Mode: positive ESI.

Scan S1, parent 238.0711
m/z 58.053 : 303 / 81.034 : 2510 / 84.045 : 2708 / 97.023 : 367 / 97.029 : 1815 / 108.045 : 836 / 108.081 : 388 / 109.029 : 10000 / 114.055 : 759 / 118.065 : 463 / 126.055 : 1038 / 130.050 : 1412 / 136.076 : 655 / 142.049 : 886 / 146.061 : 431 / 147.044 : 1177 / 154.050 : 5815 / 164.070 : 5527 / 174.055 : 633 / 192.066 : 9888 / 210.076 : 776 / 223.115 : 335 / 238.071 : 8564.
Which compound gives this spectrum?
Ion formula C11H12NO5+; adduct and structure open. Likely class: Carboxylic acids and derivatives. (p = 1.00). tR 0.3 min.
Peak formulas, by exact mass: 238.071 C11H12NO5+ precursor; 210.076 C10H12NO4+ loss of CO; 192.066 C10H10NO3+ loss of CH2O2; 174.055 C10H8NO2+ loss of CH2O2 + H2O; 164.070 C9H10NO2+ loss of C2H2O3; 154.050 C7H8NO3+ loss of C4H4O2; 147.044 C9H7O2+ loss of C2H5NO3; 146.061 C9H8NO+ loss of C2H4O4; 142.049 C6H8NO3+ loss of C5H4O2; 136.076 C8H10NO+; 130.050 C5H8NO3+; 126.055 C6H8NO2+; 118.065 C8H8N+; 114.055 C5H8NO2+; 109.029 C6H5O2+; 108.045 C6H6NO+; 97.029 C5H5O2+; 84.045 C4H6NO+; 81.034 C5H5O+

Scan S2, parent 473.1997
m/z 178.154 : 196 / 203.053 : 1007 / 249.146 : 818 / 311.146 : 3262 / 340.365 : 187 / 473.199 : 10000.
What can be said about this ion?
Likely formula C20H34O11 ([M+Na]+, ion C20H34NaO11+). (p = 0.97). tR 1.5 min.
Candidates for C20H34O11 [M+Na]+, with the chance of each: 0.10 CC(CC=CCC(C)C(CC(=O)O)OC1OC(CO)C(O)C(O)C1O)C(O)CC(=O)O; 0.90 other
Peak formulas, by exact mass: 473.199 C20H34NaO11+ precursor; 311.146 C14H24NaO6+; 249.146 C13H22NaO3+; 203.053 C6H12NaO6+

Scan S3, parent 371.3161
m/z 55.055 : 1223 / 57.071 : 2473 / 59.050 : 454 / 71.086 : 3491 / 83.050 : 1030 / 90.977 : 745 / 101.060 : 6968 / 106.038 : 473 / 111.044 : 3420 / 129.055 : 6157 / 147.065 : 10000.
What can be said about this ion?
Neutral formula C22H42O4 ([M+H]+); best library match Di(2-ethylhexyl) adipate, SMILES CCCCC(CC)COC(=O)CCCCC(=O)OCC(CC)CCCC. Belongs to Lipids and lipid-like molecules > Fatty Acyls. tR 6.8 min.
Peak formulas, by exact mass: 147.065 C6H11O4+; 129.055 C6H9O3+; 111.044 C6H7O2+; 101.060 C5H9O2+; 83.050 C5H7O+; 71.086 C5H11+; 57.071 C4H9+ (*CCCC); 55.055 C4H7+

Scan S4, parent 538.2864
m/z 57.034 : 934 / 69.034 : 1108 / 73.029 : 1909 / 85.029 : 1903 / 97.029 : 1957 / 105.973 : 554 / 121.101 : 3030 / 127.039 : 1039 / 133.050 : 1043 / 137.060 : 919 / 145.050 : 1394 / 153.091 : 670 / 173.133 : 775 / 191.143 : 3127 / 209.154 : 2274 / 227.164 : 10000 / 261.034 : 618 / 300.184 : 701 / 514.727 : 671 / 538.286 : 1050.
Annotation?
Likely formula C24H40O12 ([M+NH4]+, ion C24H44NO12+). (p = 0.97). tR 1.4 min.
Peak formulas, by exact mass: 538.286 C24H44NO12+ precursor; 227.164 C13H23O3+; 209.154 C13H21O2+; 191.143 C13H19O+; 173.133 C13H17+; 153.091 C9H13O2+; 145.050 C6H9O4+; 137.060 C8H9O2+; 133.050 C5H9O4+; 127.039 C6H7O3+; 121.101 C9H13+; 97.029 C5H5O2+; 85.029 C4H5O2+; 73.029 C3H5O2+; 69.034 C4H5O+; 57.034 C3H5O+

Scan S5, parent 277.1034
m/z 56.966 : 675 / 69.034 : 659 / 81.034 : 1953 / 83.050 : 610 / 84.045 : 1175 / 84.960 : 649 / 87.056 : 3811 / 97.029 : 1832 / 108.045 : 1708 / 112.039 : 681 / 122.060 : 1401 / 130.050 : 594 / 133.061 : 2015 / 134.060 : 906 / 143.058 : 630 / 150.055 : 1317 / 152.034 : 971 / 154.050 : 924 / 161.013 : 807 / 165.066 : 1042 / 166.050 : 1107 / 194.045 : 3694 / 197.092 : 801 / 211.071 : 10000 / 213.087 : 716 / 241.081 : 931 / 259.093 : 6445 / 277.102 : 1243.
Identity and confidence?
Ion formula C10H17N2O7+; adduct and structure open. Likely class: Carboxylic acids and derivatives. (p = 0.98). tR 0.3 min.
Peak formulas, by exact mass: 277.102 C10H17N2O7+ precursor; 259.093 C10H15N2O6+ loss of H2O; 213.087 C9H13N2O4+ loss of CH2O2 + H2O; 211.071 C9H11N2O4+ loss of CH6O3; 197.092 C9H13N2O3+ loss of CH4O4; 194.045 C9H8NO4+ loss of CH9NO3; 166.050 C8H8NO3+; 165.066 C8H9N2O2+; 154.050 C7H8NO3+; 152.034 C7H6NO3+; 150.055 C8H8NO2+; 134.060 C8H8NO+; 133.061 C4H9N2O3+; 130.050 C5H8NO3+; 122.060 C7H8NO+; 112.039 C5H6NO2+; 108.045 C6H6NO+; 97.029 C5H5O2+; 87.056 C3H7N2O+; 84.045 C4H6NO+; 83.050 C5H7O+; 81.034 C5H5O+; 69.034 C4H5O+

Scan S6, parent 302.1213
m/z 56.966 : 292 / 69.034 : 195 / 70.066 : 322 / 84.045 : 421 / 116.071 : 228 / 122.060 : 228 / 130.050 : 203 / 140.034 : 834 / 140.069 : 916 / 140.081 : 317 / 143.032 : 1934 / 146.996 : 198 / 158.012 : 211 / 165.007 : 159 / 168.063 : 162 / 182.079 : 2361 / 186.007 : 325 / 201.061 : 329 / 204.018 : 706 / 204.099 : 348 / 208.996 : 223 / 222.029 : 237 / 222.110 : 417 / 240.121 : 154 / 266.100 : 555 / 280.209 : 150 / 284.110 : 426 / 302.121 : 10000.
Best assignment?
Likely formula C11H21NO7 ([M+Na]+, ion C11H21NNaO7+). (p = 0.91). tR 0.3 min.
Candidates for C11H21NO7 [M+Na]+, with the chance of each: 0.12 CC(C)C(NC(C=O)C(O)C(O)C(O)CO)C(=O)O; 0.05 N-(1-deoxy-fructopyranos-1-yl)-valine betaine, CC(C)C(NCC1(O)OCC(O)C(O)C1O)C(=O)O; 0.83 other
Peak formulas, by exact mass: 302.121 C11H21NNaO7+ precursor; 284.110 C11H19NNaO6+ loss of H2O; 240.121 C10H19NNaO4+ loss of CH2O3; 222.110 C10H17NNaO3+ loss of CH4O4; 182.079 C7H13NNaO3+; 168.063 C6H11NNaO3+; 143.032 C4H8NaO4+; 140.069 C5H11NNaO2+; 140.034 C6H6NO3+; 130.050 C5H8NO3+; 122.060 C7H8NO+; 116.071 C5H10NO2+; 84.045 C4H6NO+; 70.066 C4H8N+; 69.034 C4H5O+

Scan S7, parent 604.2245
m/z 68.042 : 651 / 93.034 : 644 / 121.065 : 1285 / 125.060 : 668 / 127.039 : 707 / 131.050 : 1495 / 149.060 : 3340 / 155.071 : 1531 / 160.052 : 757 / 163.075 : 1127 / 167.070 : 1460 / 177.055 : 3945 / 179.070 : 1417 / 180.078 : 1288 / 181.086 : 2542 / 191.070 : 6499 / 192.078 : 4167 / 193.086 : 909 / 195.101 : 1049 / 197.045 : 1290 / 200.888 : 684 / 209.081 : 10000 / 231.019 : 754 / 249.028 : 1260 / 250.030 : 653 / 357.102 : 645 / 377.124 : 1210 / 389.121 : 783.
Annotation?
Likely formula C26H34O15 ([M+NH4]+, ion C26H38NO15+). (p = 0.97). tR 1.1 min.
Peak formulas, by exact mass: 377.124 C19H21O8+; 357.102 C12H21O12+; 249.028 C11H7NO6+•; 209.081 C11H13O4+; 197.045 C9H9O5+; 195.101 C11H15O3+; 193.086 C11H13O3+; 192.078 C11H12O3+•; 191.070 C11H11O3+; 181.086 C10H13O3+; 180.078 C10H12O3+•; 179.070 C10H11O3+; 177.055 C10H9O3+; 167.070 C9H11O3+; 163.075 C10H11O2+; 155.071 C8H11O3+; 149.060 C9H9O2+; 131.050 C9H7O+; 127.039 C6H7O3+; 125.060 C7H9O2+; 121.065 C8H9O+; 93.034 C6H5O+

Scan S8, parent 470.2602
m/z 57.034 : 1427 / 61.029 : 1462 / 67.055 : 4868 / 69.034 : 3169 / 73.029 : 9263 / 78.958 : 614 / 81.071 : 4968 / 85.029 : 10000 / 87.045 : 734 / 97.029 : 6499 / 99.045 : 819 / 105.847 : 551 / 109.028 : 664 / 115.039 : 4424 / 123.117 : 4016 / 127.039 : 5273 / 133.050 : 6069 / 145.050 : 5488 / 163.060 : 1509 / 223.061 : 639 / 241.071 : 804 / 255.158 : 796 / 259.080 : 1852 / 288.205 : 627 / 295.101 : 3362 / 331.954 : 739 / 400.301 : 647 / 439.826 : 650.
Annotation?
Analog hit: 2-octoxy-6-[[(2S,3R,4S,5R)-3,4,5-trihydroxyoxan-2-yl]oxymethyl]oxane-3,4,5-triol | CCCCCCCCOC1OC(COC2OCC(O)C(O)C2O)C(O)C(O)C1O | [M+NH4]+ | delta +27.9949 | +CO. So [M+NH4]+ of C20H36O11. Treat the relationship as a lead only. tR 1.6 min.
Peak formulas, by exact mass: 295.101 C11H19O9+; 241.071 C11H13O6+; 223.061 C11H11O5+; 163.060 C6H11O5+; 145.050 C6H9O4+; 133.050 C5H9O4+; 127.039 C6H7O3+; 115.039 C5H7O3+; 109.028 C6H5O2+; 99.045 C5H7O2+; 97.029 C5H5O2+; 87.045 C4H7O2+; 85.029 C4H5O2+; 73.029 C3H5O2+; 69.034 C4H5O+; 61.029 C2H5O2+; 57.034 C3H5O+

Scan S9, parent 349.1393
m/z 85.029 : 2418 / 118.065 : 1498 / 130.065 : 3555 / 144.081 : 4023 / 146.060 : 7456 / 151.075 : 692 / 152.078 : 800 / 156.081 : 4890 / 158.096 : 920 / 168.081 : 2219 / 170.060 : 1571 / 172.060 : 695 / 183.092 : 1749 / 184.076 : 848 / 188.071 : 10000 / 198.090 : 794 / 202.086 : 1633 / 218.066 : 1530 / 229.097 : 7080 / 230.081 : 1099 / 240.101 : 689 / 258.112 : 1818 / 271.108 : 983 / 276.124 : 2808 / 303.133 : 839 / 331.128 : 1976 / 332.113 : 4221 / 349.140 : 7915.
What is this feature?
Ion formula C17H21N2O6+; adduct and structure open. (p = 1.00). tR 0.7 min.
Peak formulas, by exact mass: 349.140 C17H21N2O6+ precursor; 332.113 C17H18NO6+ loss of NH3; 331.128 C17H19N2O5+ loss of H2O; 303.133 C16H19N2O4+ loss of CH2O2; 276.124 C15H18NO4+ loss of C2H3NO2; 271.108 C15H15N2O3+ loss of C2H6O3; 258.112 C15H16NO3+ loss of C2H5NO3; 240.101 C15H14NO2+; 230.081 C13H12NO3+; 229.097 C13H13N2O2+; 218.066 C8H12NO6+; 202.086 C12H12NO2+; 188.071 C11H10NO2+; 184.076 C12H10NO+; 183.092 C12H11N2+; 172.060 C7H10NO4+; 170.060 C11H8NO+; 168.081 C12H10N+; 156.081 C11H10N+; 151.075 C9H11O2+; 146.060 C9H8NO+; 144.081 C10H10N+; 130.065 C9H8N+; 118.065 C8H8N+; 85.029 C4H5O2+

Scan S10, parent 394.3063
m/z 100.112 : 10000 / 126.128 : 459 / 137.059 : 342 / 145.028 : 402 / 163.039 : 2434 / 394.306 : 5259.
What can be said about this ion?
Formula C22H39N3O3 ([M+H]+), rings plus double bonds: 5. No structure assigned. tR 0.7 min.
Peak formulas, by exact mass: 394.306 C22H40N3O3+ precursor; 163.039 C9H7O3+; 145.028 C9H5O2+; 126.128 C8H16N+; 100.112 C6H14N+

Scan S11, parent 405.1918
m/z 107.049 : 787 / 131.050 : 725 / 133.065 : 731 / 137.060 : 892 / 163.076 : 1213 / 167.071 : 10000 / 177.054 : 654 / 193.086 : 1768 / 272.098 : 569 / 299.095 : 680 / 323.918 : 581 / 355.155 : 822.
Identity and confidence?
Ion formula C22H29O7+; adduct and structure open. (p = 1.00). tR 1.4 min.
Peak formulas, by exact mass: 355.155 C21H23O5+ loss of CH6O2; 193.086 C11H13O3+; 177.054 C10H9O3+; 167.071 C9H11O3+; 163.076 C10H11O2+; 137.060 C8H9O2+; 133.065 C9H9O+; 131.050 C9H7O+; 107.049 C7H7O+

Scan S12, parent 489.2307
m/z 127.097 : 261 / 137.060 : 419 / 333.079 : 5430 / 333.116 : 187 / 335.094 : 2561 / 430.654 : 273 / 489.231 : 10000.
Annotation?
Likely formula C21H38O11 ([M+Na]+, ion C21H38NaO11+). Likely class: Fatty Acyls. (p = 0.99). tR 1.5 min.
Peak formulas, by exact mass: 489.231 C21H38NaO11+ precursor; 335.094 C11H20NaO10+; 333.079 C11H18NaO10+; 137.060 C8H9O2+

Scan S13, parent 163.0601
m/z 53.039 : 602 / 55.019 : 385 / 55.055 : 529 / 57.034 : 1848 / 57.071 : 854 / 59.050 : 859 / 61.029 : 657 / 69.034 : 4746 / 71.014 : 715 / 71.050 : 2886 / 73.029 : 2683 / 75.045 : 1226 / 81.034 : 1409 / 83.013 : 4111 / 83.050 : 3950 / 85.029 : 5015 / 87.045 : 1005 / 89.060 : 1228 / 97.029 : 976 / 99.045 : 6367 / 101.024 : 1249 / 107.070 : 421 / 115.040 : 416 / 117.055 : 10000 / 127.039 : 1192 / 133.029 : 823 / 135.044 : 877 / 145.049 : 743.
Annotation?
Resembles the [M+H]+ spectrum of Glucono-1,5-lactone (O=C1OC(CO)C(O)C(O)C1O, m/z 179.0550); the precursor differs by -O. Ion C6H11O5+, neutral C6H10O5. The formula is firmer than the structure. tR 0.0 min.
Peak formulas, by exact mass: 127.039 C6H7O3+ loss of 2 H2O; 117.055 C5H9O3+ loss of CH2O2; 115.040 C5H7O3+ loss of CH4O2; 99.045 C5H7O2+ loss of CH2O2 + H2O; 97.029 C5H5O2+ loss of CH6O3; 87.045 C4H7O2+ loss of C2H4O3; 85.029 C4H5O2+ loss of C2H6O3; 83.050 C5H7O+ loss of CH4O4; 83.013 C4H3O2+ loss of C2H8O3; 81.034 C5H5O+ loss of CH6O4; 75.045 C3H7O2+ loss of C3H4O3; 73.029 C3H5O2+ loss of C3H6O3; 71.050 C4H7O+ loss of C2H4O4; 71.014 C3H3O2+ loss of C3H8O3; 69.034 C4H5O+ loss of C2H6O4; 61.029 C2H5O2+; 59.050 C3H7O+; 57.071 C4H9+; 57.034 C3H5O+; 55.055 C4H7+; 55.019 C3H3O+; 53.039 C4H5+

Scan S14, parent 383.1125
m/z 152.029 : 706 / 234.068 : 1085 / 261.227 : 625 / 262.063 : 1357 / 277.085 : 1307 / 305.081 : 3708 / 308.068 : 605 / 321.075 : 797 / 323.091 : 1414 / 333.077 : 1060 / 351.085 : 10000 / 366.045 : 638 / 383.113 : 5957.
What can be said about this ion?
Best ion formula, uncertain: C21H19O7+. (p = 0.88). tR 1.9 min.
Peak formulas, by exact mass: 383.113 C21H19O7+ precursor; 351.085 C20H15O6+ loss of CH4O; 333.077 C20H13O5+ loss of CH6O2; 323.091 C19H15O5+ loss of C2H4O2; 321.075 C19H13O5+ loss of C2H6O2; 305.081 C19H13O4+ loss of C2H6O3; 277.085 C18H13O3+; 262.063 C17H10O3+•; 234.068 C16H10O2+•

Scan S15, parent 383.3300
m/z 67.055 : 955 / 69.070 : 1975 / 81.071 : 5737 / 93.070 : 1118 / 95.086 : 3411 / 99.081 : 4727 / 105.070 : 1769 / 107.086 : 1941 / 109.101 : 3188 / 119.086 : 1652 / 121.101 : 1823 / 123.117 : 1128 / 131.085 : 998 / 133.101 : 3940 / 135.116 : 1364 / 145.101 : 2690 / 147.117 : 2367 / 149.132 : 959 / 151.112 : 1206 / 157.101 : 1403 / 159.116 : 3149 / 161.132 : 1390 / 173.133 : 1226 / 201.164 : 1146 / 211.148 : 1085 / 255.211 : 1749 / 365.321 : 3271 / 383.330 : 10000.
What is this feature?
Ion formula C27H43O+; adduct and structure open. Likely class: Steroids and steroid derivatives. (p = 1.00). tR 2.2 min.
Peak formulas, by exact mass: 383.330 C27H43O+ precursor; 365.321 C27H41+ loss of H2O; 255.211 C19H27+; 211.148 C16H19+; 201.164 C15H21+; 173.133 C13H17+; 161.132 C12H17+; 159.116 C12H15+; 157.101 C12H13+; 151.112 C10H15O+; 149.132 C11H17+; 147.117 C11H15+; 145.101 C11H13+; 135.116 C10H15+; 133.101 C10H13+; 131.085 C10H11+; 123.117 C9H15+; 121.101 C9H13+; 119.086 C9H11+; 109.101 C8H13+; 107.086 C8H11+; 105.070 C8H9+; 99.081 C6H11O+; 95.086 C7H11+; 93.070 C7H9+; 81.071 C6H9+; 69.070 C5H9+; 67.055 C5H7+

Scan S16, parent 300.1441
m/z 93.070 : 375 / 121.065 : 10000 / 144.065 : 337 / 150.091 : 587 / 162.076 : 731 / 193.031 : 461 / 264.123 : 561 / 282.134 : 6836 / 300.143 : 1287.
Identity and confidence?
Likely formula C14H21NO6 ([M+H]+, ion C14H22NO6+). (p = 0.98). tR 0.3 min.
Candidates for C14H21NO6 [M+H]+, with the chance of each: 0.06 Oc1ccc(CCNCC2(O)OCC(O)C(O)C2O)cc1 (in silico); 0.05 OCC1OC(O)(CNCCc2ccc(O)cc2)C(O)C1O (in silico); 0.89 other
Peak formulas, by exact mass: 300.143 C14H22NO6+ precursor; 282.134 C14H20NO5+ loss of H2O; 264.123 C14H18NO4+ loss of 2 H2O; 162.076 C6H12NO4+; 150.091 C9H12NO+; 121.065 C8H9O+

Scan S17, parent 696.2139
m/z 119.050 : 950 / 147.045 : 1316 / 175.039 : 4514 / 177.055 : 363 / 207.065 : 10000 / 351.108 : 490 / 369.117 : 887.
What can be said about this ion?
Best ion formula, uncertain: C31H38NO17+. (p = 0.74). tR 1.8 min.
Peak formulas, by exact mass: 369.117 C17H21O9+; 351.108 C17H19O8+; 207.065 C11H11O4+; 175.039 C10H7O3+; 147.045 C9H7O2+; 119.050 C8H7O+

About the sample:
Source: Solanum tuberosum
Mass spectrometer: Orbitrap
Study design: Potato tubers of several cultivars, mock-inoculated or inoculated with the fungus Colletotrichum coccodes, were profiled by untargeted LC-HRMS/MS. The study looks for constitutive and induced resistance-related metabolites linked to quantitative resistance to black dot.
Extract: methanol with 1% acetic acid
Material: tuber skin (periderm)
